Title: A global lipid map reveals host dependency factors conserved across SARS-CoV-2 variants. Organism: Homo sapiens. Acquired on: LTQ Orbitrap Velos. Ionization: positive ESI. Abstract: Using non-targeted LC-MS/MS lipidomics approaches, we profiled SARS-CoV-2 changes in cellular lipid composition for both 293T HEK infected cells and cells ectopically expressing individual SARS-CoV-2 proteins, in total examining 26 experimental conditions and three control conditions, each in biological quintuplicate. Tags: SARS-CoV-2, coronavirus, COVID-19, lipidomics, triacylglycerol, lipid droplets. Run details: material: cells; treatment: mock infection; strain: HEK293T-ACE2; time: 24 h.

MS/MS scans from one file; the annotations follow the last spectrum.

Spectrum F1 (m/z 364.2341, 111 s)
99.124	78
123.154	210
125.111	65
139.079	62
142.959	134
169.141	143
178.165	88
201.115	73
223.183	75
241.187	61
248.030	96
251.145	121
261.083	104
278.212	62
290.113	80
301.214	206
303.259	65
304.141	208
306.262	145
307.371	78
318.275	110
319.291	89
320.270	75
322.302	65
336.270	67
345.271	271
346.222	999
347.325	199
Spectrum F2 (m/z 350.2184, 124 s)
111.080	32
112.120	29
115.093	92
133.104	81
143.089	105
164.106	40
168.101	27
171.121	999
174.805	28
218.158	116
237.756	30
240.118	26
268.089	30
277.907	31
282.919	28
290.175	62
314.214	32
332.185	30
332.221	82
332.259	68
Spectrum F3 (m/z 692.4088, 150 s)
95.049	33
99.044	210	C5H7O2+
111.044	179	C6H7O2+
113.060	41	C6H9O2+
117.091	33
125.060	73	C7H9O2+
129.055	66	C6H9O3+
131.071	109	C6H11O3+
133.086	999	C6H13O3+
137.060	43	C8H9O2+
151.097	30
155.071	248	C8H11O3+
173.081	92	C8H13O4+
175.097	72	C8H15O4+
177.113	246	C8H17O4+
195.123	38
199.097	59	C10H15O4+
217.107	38
219.123	23
221.139	20
239.150	31
243.124	43	C12H19O5+
261.134	42	C12H21O6+
283.176	22
287.150	56	C14H23O6+
305.161	31
331.176	33
Spectrum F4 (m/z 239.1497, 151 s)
133.086	999	C6H13O3+ from *CCOCCOCCO
151.097	81	C6H15O4+ from *OCCOCCOCCO
177.113	99	C8H17O4+ from *CCOCCOCCOCCO
178.085	154
195.124	72	C8H19O5+ (loss of C2H4O)
239.150	110	C10H23O6+ precursor
Spectrum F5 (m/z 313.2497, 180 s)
112.076	22
138.128	46	C9H16N+ (loss of C8H17NO3)
250.181	22
252.197	845	C15H26NO2+ (loss of C2H7NO)
268.192	135	C15H26NO3+ (loss of C2H7N)
313.250	999	C17H33N2O3+ precursor
Spectrum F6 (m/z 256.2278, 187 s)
98.976	6
238.218	162	C15H28NO+ (loss of H2O)
256.228	999	C15H30NO2+ precursor
Spectrum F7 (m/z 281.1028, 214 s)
97.029	129	C5H5O2+ (loss of C9H12O4)
99.044	34
119.049	999	C8H7O+ (loss of C6H10O5)
127.039	72	C6H7O3+ (loss of C8H10O3)
137.060	109	C8H9O2+ (loss of C6H8O4)
145.050	28
281.104	117	C14H17O6+ precursor
Spectrum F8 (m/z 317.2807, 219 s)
102.092	31
119.118	126	C5H15N2O+ (loss of C12H22O2)
238.217	80	C15H28NO+ (loss of C2H9NO2)
256.228	999	C15H30NO2+ (loss of C2H7NO)
299.270	98	C17H35N2O2+ (loss of H2O)
317.281	141	C17H37N2O3+ precursor
Spectrum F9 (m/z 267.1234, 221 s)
91.039	215	C3H7O3+ (loss of C11H12O2)
93.071	71	C7H9+ (loss of C7H10O5)
99.045	61	C5H7O2+ (loss of C9H12O3)
101.061	35
105.071	74	C8H9+ (loss of C6H10O5)
109.065	51	C7H9O+ (loss of C7H10O4)
109.102	41	C8H13+ (loss of C6H6O5)
111.045	219	C6H7O2+ (loss of C8H12O3)
113.060	56	C6H9O2+ (loss of C8H10O3)
119.050	447	C8H7O+ (loss of C6H12O4)
121.065	999	C8H9O+ (loss of C6H10O4)
121.102	55	C9H13+ (loss of C5H6O5)
123.081	144	C8H11O+ (loss of C6H8O4)
129.055	245	C6H9O3+ (loss of C8H10O2)
130.059	43
132.854	27
134.029	29
137.061	51	C8H9O2+ (loss of C6H10O3)
143.108	36
147.066	50	C6H11O4+ (loss of C8H8O)
149.134	34
169.087	325	C9H13O3+ (loss of C5H6O2)
179.107	39
193.171	208
209.081	44
209.118	27
239.203	28
267.122	362	C14H19O5+ precursor
Spectrum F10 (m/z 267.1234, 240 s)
93.070	21
95.049	75	C6H7O+ (loss of C8H12O4)
109.065	45	C7H9O+ (loss of C7H10O4)
109.101	26
113.060	124	C6H9O2+ (loss of C8H10O3)
119.049	999	C8H7O+ (loss of C6H12O4)
121.101	58	C9H13+ (loss of C5H6O5)
123.081	99	C8H11O+ (loss of C6H8O4)
125.097	25
131.071	36
135.081	27
137.060	61	C8H9O2+ (loss of C6H10O3)
169.087	224	C9H13O3+ (loss of C5H6O2)
179.106	22
193.083	20
193.171	116
198.186	28
203.143	31
207.138	20
209.079	32
209.118	29
236.202	96
249.112	30
249.198	20
267.121	263	C14H19O5+ precursor
Spectrum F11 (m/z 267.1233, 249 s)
95.049	45	C6H7O+ (loss of C8H12O4)
109.065	39
109.102	39
113.060	116	C6H9O2+ (loss of C8H10O3)
119.050	999	C8H7O+ (loss of C6H12O4)
121.102	65	C9H13+ (loss of C5H6O5)
123.081	148	C8H11O+ (loss of C6H8O4)
123.117	26
125.096	39
137.060	31
137.096	25
143.107	24
161.132	28
163.112	40
165.091	22
169.087	282	C9H13O3+ (loss of C5H6O2)
185.132	32
191.107	25
193.171	183
203.145	23
209.079	41
209.118	46	C12H17O3+ (loss of C2H2O2)
231.139	23
236.201	39
249.112	41
249.150	33
249.196	40
267.121	326	C14H19O5+ precursor
Spectrum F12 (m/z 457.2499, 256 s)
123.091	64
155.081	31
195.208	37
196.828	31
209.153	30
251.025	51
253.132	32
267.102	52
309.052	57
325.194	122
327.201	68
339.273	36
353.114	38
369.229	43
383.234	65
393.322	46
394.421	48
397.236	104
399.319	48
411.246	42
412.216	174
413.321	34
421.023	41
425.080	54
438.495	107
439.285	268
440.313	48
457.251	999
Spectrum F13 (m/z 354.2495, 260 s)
103.039	999	C4H7O3+
103.076	34
123.081	20
129.128	28
133.087	76	C6H13O3+
142.940	41
147.066	48	C6H11O4+
164.107	28
171.081	23
172.084	41
173.154	56	C10H21O2+ (loss of C6H15NO5)
177.113	63	C8H17O4+ (loss of C8H19NO3)
194.098	21
222.149	30
235.119	28
253.129	26
273.222	84
336.218	22
337.225	24
Spectrum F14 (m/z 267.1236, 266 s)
113.060	52	C6H9O2+ (loss of C8H10O3)
119.050	999	C8H7O+ (loss of C6H12O4)
123.081	23
131.071	29
137.060	43	C8H9O2+ (loss of C6H10O3)
169.086	56	C9H13O3+ (loss of C5H6O2)
193.171	35
267.121	75	C14H19O5+ precursor
Spectrum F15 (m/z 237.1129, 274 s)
101.060	29
119.050	999	C8H7O+ (loss of C5H10O3)
137.061	47	C8H9O2+ (loss of C5H8O2)
219.176	34
237.111	156	C13H17O4+ precursor
Spectrum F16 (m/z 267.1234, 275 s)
95.049	24
109.065	27
113.060	70	C6H9O2+ (loss of C8H10O3)
119.050	999	C8H7O+ (loss of C6H12O4)
121.101	34
123.081	64	C8H11O+ (loss of C6H8O4)
131.070	28
137.060	44	C8H9O2+ (loss of C6H10O3)
169.087	138	C9H13O3+ (loss of C5H6O2)
193.171	77
209.080	22
267.121	179	C14H19O5+ precursor
Spectrum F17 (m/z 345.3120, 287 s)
102.092	36
119.118	120	C5H15N2O+
242.240	30
266.249	91	C17H32NO+ (loss of C2H9NO2)
284.260	999	C17H34NO2+ (loss of C2H7NO)
327.302	84	C19H39N2O2+ (loss of H2O)
345.314	104	C19H41N2O3+ precursor
Spectrum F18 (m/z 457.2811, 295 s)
101.060	309	C5H9O2+
101.096	56	C6H13O+
105.070	22
111.044	923	C6H7O2+
127.076	21
129.055	999	C6H9O3+
141.092	187	C8H13O2+
147.066	203	C6H11O4+
147.118	51	C11H15+
165.128	20
175.112	54	C12H15O+
193.123	115	C12H17O2+
211.134	856	C12H19O3+
221.081	23
229.144	419	C12H21O4+
321.172	23
339.182	73	C18H27O6+ (loss of C6H14O2)
439.269	33
457.282	23	C24H41O8+ precursor
Spectrum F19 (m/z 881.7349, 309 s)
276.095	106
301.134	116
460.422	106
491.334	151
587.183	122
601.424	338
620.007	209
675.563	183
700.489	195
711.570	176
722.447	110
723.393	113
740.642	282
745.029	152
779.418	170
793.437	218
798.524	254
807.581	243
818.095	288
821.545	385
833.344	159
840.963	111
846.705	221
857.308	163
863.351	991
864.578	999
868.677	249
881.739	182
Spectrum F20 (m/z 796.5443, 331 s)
117.092	37
121.065	185	C8H9O+
131.071	95	C6H11O3+
133.086	999	C6H13O3+
147.081	154	C10H11O+
149.097	65	C10H13O+
163.112	32
165.092	212	C10H13O2+
167.108	30
175.097	75	C8H15O4+
177.113	237	C8H17O4+
191.107	56	C12H15O2+
193.123	34
209.118	69	C12H17O3+
211.134	39
221.139	32
231.175	23
233.191	560	C16H25O+
235.134	26
255.160	22
259.207	94	C18H27O+
275.238	37
277.217	787	C18H29O2+
303.233	26
321.244	58	C20H33O3+

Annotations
F1 (364.2341): Not annotated.
F2 (350.2184): No confident match or formula.
F3 (692.4088): Tentative composition C30H62NO16+.
F4 (239.1497): C10H22O6, seen as [M+H]+; assigned to pentaethylene glycol, OCCOCCOCCOCCOCCO.
Chance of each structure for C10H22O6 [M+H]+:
- 0.93 pentaethylene glycol, OCCOCCOCCOCCOCCO
- 0.07 not listed
F5 (313.2497): Ion C17H33N2O3+; neutral C17H32N2O3, RDBE 3; structure open.
F6 (256.2278): Ion formula C15H30NO2+; adduct and structure open.
F7 (281.1028): Ion formula C14H17O6+; adduct and structure open.
F8 (317.2807): C17H37N2O3+; most likely C17H36N2O3 as [M+H]+. No structure assigned.
Chance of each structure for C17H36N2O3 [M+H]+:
- 0.08 O=C(CCCCCCCCCCCO)NCCCNCCO (in silico)
- 0.07 CCCCCCCCCC(O)CC(=O)NCCCNCCO (in silico)
- 0.85 not listed
F9 (267.1234): Tentative composition C14H19O5+.
F10 (267.1234): C14H19O5+; most likely C14H18O5 as [M+H]+. No structure assigned.
F11 (267.1233): C14H19O5+; most likely C14H18O5 as [M+H]+. No structure assigned. Likely class: Benzene and substituted derivatives.
F12 (457.2499): No annotation.
F13 (354.2495): C16H36NO7+; most likely C16H32O7 as [M+NH4]+. No structure assigned.
Chance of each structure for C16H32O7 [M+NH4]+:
- 0.43 2-[2-[2-[2-(2-hexoxyethoxy)ethoxy]ethoxy]ethoxy]acetic acid, CCCCCCOCCOCCOCCOCCOCC(=O)O
- 0.03 CCCCCCOCCOCCOCCOCCOC(=O)OC (in silico)
- 0.54 not listed
F14 (267.1236): C14H19O5+; most likely C14H18O5 as [M+H]+. No structure assigned.
F15 (237.1129): Ion formula C13H17O4+; adduct and structure open.
F16 (267.1234): C14H19O5+; most likely C14H18O5 as [M+H]+. No structure assigned.
F17 (345.3120): Tentative composition C19H41N2O3+.
Chance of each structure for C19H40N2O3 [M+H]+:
- 0.13 C[N+](C)([O-])CCCNC(=O)CCCCCCCCCCCCCO (in silico)
- 0.87 not listed
F18 (457.2811): Tentative composition C24H41O8+.
F19 (881.7349): Unknown.
F20 (796.5443): C40H78NO14+; most likely C40H74O14 as [M+NH4]+. No structure assigned.
Chance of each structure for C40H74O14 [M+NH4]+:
- 0.46 Triton X-100.13, CC(C)(C)CC(C)(C)c1ccc(OCCOCCOCCOCCOCCOCCOCCOCCOCCOCCOCCOCCOCCO)cc1
- 0.13 CCCCCCCCc1ccc(OCCOCCOCCOCCOCCOCCOCCOCCOCCOCCOCCOCCOCCO)cc1
- 0.41 not listed
